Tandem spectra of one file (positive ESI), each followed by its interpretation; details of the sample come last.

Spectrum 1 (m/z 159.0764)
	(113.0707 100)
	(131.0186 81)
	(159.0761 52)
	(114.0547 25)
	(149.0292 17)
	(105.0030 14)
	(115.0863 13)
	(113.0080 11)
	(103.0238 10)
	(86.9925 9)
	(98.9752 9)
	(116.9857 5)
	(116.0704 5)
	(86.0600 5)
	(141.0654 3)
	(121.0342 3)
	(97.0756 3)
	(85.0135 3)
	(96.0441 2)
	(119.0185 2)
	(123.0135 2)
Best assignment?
The ion is C6H11N2O3+. Confidence 0.99. It comes off at 0.4 min.
Fragment ions: 86.0600 C4H8NO+ (loss of C2H3NO2); 113.0707 C5H9N2O+ (loss of CH2O2); 114.0547 C5H8NO2+ (loss of CH3NO); 115.0863 C5H11N2O+ (loss of CO2); 116.0704 C5H10NO2+ (loss of HNCO); 159.0761 C6H11N2O3+ precursor

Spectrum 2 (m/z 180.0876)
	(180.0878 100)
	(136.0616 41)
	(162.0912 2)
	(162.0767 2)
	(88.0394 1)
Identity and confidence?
Ion formula probably C7H10N5O+. Confidence 0.61. It comes off at 0.3 min.
Chance of each structure for C7H9N5O [M+H]+: 2-(6-aminopurin-9-yl)ethanol, Nc1ncnc2c1ncn2CCO 29%; 2-(6-imino-7H-purin-1-yl)ethanol, N=c1c2[nH]cnc2ncn1CCO 11%; not listed 60%
Fragment ions: 136.0616 C5H6N5+ (loss of C2H4O); 180.0878 C7H10N5O+ precursor

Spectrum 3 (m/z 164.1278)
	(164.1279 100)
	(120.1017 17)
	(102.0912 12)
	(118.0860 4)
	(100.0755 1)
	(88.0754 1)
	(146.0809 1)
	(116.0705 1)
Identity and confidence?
The ion is C7H18NO3+. Confidence 1.00. It comes off at 0.3 min.
Fragment ions: 88.0754 C4H10NO+ (loss of C3H8O2); 100.0755 C5H10NO+ (loss of C2H8O2); 102.0912 C5H12NO+ (loss of C2H6O2); 118.0860 C5H12NO2+ (loss of C2H6O); 120.1017 C5H14NO2+ (loss of C2H4O); 164.1279 C7H18NO3+ precursor

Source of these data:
Source given for the study: Homo sapiens
Instrument: Q Exactive
Run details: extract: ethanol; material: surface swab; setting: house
Dataset: Homechem LCMS data
Accession: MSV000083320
